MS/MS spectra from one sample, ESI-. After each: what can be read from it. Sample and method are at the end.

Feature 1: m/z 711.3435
strong (>30%): 363.166 183.102 [C10H15O3-] 179.056 [C6H11O6-] 119.035 [C4H7O4-] 101.024 [C4H5O3-] 89.024 [C3H5O3-] 85.029 [C4H5O2-] 71.014 [C3H3O2-] 59.014 [C2H3O2-]
medium (5-30%): 364.169 161.045 [C6H9O5-] 161.025 [C9H5O3-] 143.035 [C6H7O4-] 121.102 [C9H13-] 113.024 [C5H5O3-]
weak (<5%): 184.106 149.045 131.035 [C5H7O4-] 95.014 [C5H3O2-] 87.009 [C3H3O3-] 72.993 [C2HO3-] 69.034
Identity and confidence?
Ion C32H55O17-, likely [M-H]- of C32H56O17; structure open. Confidence 0.96. CE 27.5.

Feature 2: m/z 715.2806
strong (>30%): 191.056 [C7H11O6-]
medium (5-30%): 367.103 85.029 [C4H5O2-]
weak (<5%): 192.059 173.045 93.034
Best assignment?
Ion formula C33H47O17-; adduct and structure open. Confidence 0.96. CE 27.5.

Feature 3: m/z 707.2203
strong (>30%): 663.229 175.040 [C10H7O3-] 160.016
medium (5-30%): 664.233 353.179 352.176 193.050 [C10H9O4-] 176.043 145.029 [C9H5O2-] 134.037 [C8H6O2-•] 132.021 130.087 113.024 [C5H5O3-] 71.014 [C3H3O2-] 59.014 [C2H3O2-]
weak (<5%): 354.181 161.024 135.045 [C8H7O2-] 131.091 119.050 [C8H7O-] 101.025 89.024
Identity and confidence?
Ion C33H39O17-, likely [M-H]- of C33H40O17; structure open. Likely class: Cinnamic acids and derivatives. Confidence 0.98. CE 27.5.

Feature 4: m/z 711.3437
strong (>30%): 363.166 183.102 [C10H15O3-] 179.056 [C6H11O6-] 119.035 [C4H7O4-] 101.024 [C4H5O3-] 89.024 [C3H5O3-] 85.029 [C4H5O2-] 71.014 [C3H3O2-] 59.014 [C2H3O2-]
medium (5-30%): 364.168 179.035 [C9H7O4-] 161.045 [C6H9O5-] 161.025 [C9H5O3-] 145.030 [C9H5O2-] 143.035 [C6H7O4-] 121.102 [C9H13-] 113.024 [C5H5O3-] 95.014 [C5H3O2-]
weak (<5%): 135.045 [C8H7O2-] 87.009 [C3H3O3-] 72.993 69.034 [C4H5O-]
What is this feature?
Ion C32H55O17-, likely [M-H]- of C32H56O17; structure open. Confidence 0.96. CE 27.5.

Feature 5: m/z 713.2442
strong (>30%): 533.166 337.093 179.071 [C10H11O3-] 175.040 [C10H7O3-] 160.016 146.037 [C9H6O2-•]
medium (5-30%): 713.241 [C36H41O15- (precursor)] 534.168 338.095 207.065 195.066 [C10H11O4-] 193.050 [C10H9O4-] 191.071 [C11H11O3-] 180.043 [C9H8O4-•] 176.047 164.048 [C9H8O3-•] 161.061 [C10H9O2-] 135.046 [C8H7O2-] 134.037 [C8H6O2-•] 132.022 122.037 59.014 [C2H3O2-]
Annotation?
Ion formula C36H41O15-; adduct and structure open. Likely class: Lignan glycosides. Confidence 1.00. CE 27.5.

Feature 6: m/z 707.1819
strong (>30%): 353.087 191.056 [C7H11O6-] 179.035 [C9H7O4-] 135.045 [C8H7O2-]
medium (5-30%): 354.090 173.045 [C7H9O5-] 96.960 85.029 [C4H5O2-]
weak (<5%): 391.042 192.060 180.038 161.024 136.048 134.037 133.029 127.040 111.045 93.034 [C6H5O-] 87.009
Which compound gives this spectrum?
Ion formula C32H35O18-; adduct and structure open. Confidence 0.99. CE 27.5.

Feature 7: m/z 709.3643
strong (>30%): 709.364 [C33H57O16- (precursor)]
medium (5-30%): 279.232 113.024 [C5H5O3-] 101.024 [C4H5O3-] 99.009 [C4H3O3-] 89.024 [C3H5O3-] 87.009 [C3H3O3-] 85.029 [C4H5O2-] 75.009 [C2H3O3-] 72.993 [C2HO3-] 71.014 [C3H3O2-] 59.014 [C2H3O2-]
weak (<5%): 649.397 459.295 297.243 267.072 249.061 [C9H13O8-] 119.035 [C4H7O4-] 95.014 [C5H3O2-] 83.014 [C4H3O2-] 73.029 [C3H5O2-] 57.034 [C3H5O-]
Which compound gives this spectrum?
Ion C33H57O16-, likely [M-H]- of C33H58O16; structure open. Confidence 0.92. CE 27.5.

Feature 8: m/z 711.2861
strong (>30%): 711.287 [C34H47O16- (precursor)] 531.224 [C28H35O10-] 487.234 [C27H35O8-] 299.113 205.123 [C13H17O2-] 187.113 [C13H15O-] 161.133 [C12H17-] 101.024 [C4H5O3-] 89.024 [C3H5O3-] 71.014 [C3H3O2-] 59.014 [C2H3O2-]
medium (5-30%): 532.227 447.144 179.035 [C9H7O4-] 161.024 [C9H5O3-] 137.024 [C7H5O3-] 135.045 [C8H7O2-] 119.050 [C8H7O-] 119.035 [C4H7O4-] 113.024 [C5H5O3-] 85.029 [C4H5O2-] 61.988
What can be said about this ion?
Ion formula C34H47O16-; adduct and structure open. Confidence 0.97. CE 27.5.

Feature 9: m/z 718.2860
strong (>30%): 372.181 180.066 137.061 [C8H9O2-]
medium (5-30%): 373.184 345.097 178.087 165.019 163.040 119.050 [C8H7O-] 93.034 [C6H5O-] 58.030 [C2H4NO-]
weak (<5%): 346.102 207.029 181.070 161.024 121.029 77.039 74.025 72.009 [C2H2NO2-]
Best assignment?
Best formula C32H42FN7O11 as [M-H]-; not identified further. CE 27.5.

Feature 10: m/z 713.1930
strong (>30%): 623.198 [C29H35O15- (loss of C2H2O4)] 161.024 [C9H5O3-] 88.988 [C2HO4-]
medium (5-30%): 624.202 179.035 [C9H7O4-] 135.045 [C8H7O2-] 133.029 [C8H5O2-] 113.024 [C5H5O3-] 60.993 [CHO3-]
weak (<5%): 651.193 461.165 162.028 89.024 85.030 [C4H5O2-] 71.014 61.988 59.014
Best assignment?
Ion formula C31H37O19-; adduct and structure open. Confidence 0.90. CE 27.5.

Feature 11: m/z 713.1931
strong (>30%): 623.197 161.024 [C9H5O3-]
medium (5-30%): 624.201 179.035 [C9H7O4-] 135.045 [C8H7O2-] 133.029 [C8H5O2-] 113.024 [C5H5O3-] 88.988 [C2HO4-] 85.030 [C4H5O2-] 71.014 [C3H3O2-]
weak (<5%): 461.165 193.050 162.028 95.014 89.024 60.993 [CHO3-] 59.014 [C2H3O2-]
Which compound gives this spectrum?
Ion formula C31H37O19-; adduct and structure open. Confidence 0.90. CE 27.5.

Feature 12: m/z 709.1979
strong (>30%): 341.087 193.050 [C10H9O4-] 134.037 [C8H6O2-•]
medium (5-30%): 367.103 194.054 178.027 173.045 [C7H9O5-] 149.061 [C9H9O2-] 147.030 [C5H7O5-] 117.035 [C8H5O-] 95.050 [C6H7O-] 93.034 [C6H5O-]
weak (<5%): 342.090 191.056 165.041 135.041 127.040 [C6H7O3-] 101.024 99.009 96.960 71.014 67.019
Annotation?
Ion formula C32H37O18-; adduct and structure open. Confidence 0.98. CE 27.5.

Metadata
Source given for the study: Osmanthus fragrans
Mass spectrometer: Q Exactive
Project: Reference metabolome of Osmanthus fragrans, several tissues, redundant spectra removed
